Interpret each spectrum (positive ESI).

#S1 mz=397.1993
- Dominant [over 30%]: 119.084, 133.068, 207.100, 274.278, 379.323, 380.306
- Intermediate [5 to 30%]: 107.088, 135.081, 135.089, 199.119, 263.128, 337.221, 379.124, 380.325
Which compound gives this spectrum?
Unassigned. Elutes at 1.2 min.

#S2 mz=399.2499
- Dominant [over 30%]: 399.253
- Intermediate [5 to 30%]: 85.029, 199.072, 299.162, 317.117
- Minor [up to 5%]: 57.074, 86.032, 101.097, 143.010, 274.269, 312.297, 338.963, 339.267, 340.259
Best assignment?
Best structure, with high confidence: Tri(butoxyethyl)phosphate, CCCCOCCOP(=O)(OCCOCCCC)OCCOCCCC (C18H39O7P, [M+H]+). (p = 0.92). Elutes at 1.2 min.
Possible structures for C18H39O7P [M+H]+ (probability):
  Tri(butoxyethyl)phosphate, CCCCOCCOP(=O)(OCCOCCCC)OCCOCCCC: 0.92
  something else: 0.08
Peaks:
  399.253 precursor
  299.162 C12H28O6P+
  199.072 C6H16O5P+
  143.010 C2H8O5P+
  101.097 C6H13O+
  85.029 C4H5O2+

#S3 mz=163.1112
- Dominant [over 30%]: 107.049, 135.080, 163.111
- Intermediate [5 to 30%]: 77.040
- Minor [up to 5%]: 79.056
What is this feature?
The ion is C11H15O+. (p = 1.00). Elutes at 1.3 min.
Peaks:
  163.111 precursor
  135.080 C9H11O+ (C2H4 lost)
  107.049 C7H7O+ (C4H8 lost)

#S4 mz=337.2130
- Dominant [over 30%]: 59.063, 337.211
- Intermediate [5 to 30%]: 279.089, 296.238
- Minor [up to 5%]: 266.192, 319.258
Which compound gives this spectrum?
Unassigned. Elutes at 1.3 min.

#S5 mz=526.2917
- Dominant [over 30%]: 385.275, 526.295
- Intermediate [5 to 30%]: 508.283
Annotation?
lysophosphatidylethanolamine; LPE 22:6; C27H44NO7P; [M+H]+. Elutes at 1.3 min.
Peaks:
  526.295 precursor
  508.283 C27H43NO6P+ (H2O lost)
  385.275 C25H37O3+

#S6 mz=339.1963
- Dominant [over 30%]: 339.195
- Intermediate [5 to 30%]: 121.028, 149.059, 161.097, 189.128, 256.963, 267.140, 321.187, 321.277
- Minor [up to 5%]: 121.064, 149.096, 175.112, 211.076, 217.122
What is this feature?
The ion is C22H27O3+. (p = 0.97). Elutes at 1.4 min.
Peaks:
  339.195 precursor
  217.122 C14H17O2+
  211.076 C14H11O2+
  189.128 C13H17O+
  175.112 C12H15O+
  149.096 C10H13O+
  149.059 C9H9O2+
  121.064 C8H9O+
  121.028 C7H5O2+

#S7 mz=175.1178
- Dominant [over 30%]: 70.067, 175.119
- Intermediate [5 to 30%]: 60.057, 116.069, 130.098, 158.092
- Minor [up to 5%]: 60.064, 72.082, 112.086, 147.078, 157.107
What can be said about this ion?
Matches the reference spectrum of Arginine. Formula C6H14N4O2, ion [M+H]+, structure N=C(N)NCCCC(N)C(=O)O. Elutes at 1.4 min.
Peaks:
  175.119 precursor
  158.092 C6H12N3O2+ (NH3 lost)
  130.098 C5H12N3O+ (CH3NO lost)
  112.086 C5H10N3+ (CH5NO2 lost)

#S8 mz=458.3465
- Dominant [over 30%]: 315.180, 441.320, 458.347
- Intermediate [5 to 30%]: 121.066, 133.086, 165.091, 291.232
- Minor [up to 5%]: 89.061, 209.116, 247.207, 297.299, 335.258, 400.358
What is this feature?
Ion C25H48NO6+, likely [M+NH4]+ of C25H44O6; structure open. (p = 0.99). Elutes at 1.5 min.
Possible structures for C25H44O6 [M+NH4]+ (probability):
  CCCCCCC(C)(C)c1ccc(OCCOCCOCCOCCOCCO)cc1: 0.50
  CCCCCCCCCc1ccc(OCCOCCOCCOCCOCCO)cc1: 0.06
  CCC(C)CCC(CC)c1ccc(OCCOCCOCCOCCOCCO)cc1: 0.04
  CCCCCC(C)(CC)c1ccc(OCCOCCOCCOCCOCCO)cc1: 0.04
  something else: 0.36
Peaks:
  458.347 precursor
  441.320 C25H45O6+ (NH3 lost)
  315.180 C16H27O6+
  247.207 C17H27O+
  209.116 C12H17O3+
  165.091 C10H13O2+

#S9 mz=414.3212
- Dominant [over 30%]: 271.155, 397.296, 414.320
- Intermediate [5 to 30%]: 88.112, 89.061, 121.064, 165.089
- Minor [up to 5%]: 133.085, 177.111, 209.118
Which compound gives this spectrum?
The ion is C23H44NO5+. (p = 1.00). Elutes at 1.6 min.
Peaks:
  414.320 precursor
  397.296 C23H41O5+ (NH3 lost)
  271.155 C14H23O5+
  209.118 C12H17O3+
  121.064 C8H9O+

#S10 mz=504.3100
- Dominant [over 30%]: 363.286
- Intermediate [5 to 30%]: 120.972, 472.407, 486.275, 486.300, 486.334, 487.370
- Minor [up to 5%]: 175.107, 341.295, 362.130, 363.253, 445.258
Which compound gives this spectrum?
[M+H]+ of LPE 20:3, C25H46NO7P (rule-based lipid annotation). Elutes at 1.6 min.
Peaks:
  486.300 C25H45NO6P+ (H2O lost)
  486.275 C25H43O7P+•

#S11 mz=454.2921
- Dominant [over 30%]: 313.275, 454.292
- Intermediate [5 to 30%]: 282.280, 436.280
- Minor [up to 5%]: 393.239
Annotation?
Level 3: LPE 16:0 | C21H44NO7P | [M+H]+. Elutes at 1.6 min.
Peaks:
  454.292 precursor
  436.280 C21H43NO6P+ (H2O lost)
  393.239 C19H38O6P+ (C2H7NO lost)
  313.275 C19H37O3+
  282.280 C18H36NO+

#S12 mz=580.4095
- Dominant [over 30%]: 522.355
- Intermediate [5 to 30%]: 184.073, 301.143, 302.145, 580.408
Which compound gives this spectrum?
Not annotated. Elutes at 1.6 min.

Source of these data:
Sample origin: Mus musculus
Material: sciatic nerve
Treatment: high-fat diet, diet reversed to control
Time: 24 weeks of age
Strain: C57BL/6
Dataset: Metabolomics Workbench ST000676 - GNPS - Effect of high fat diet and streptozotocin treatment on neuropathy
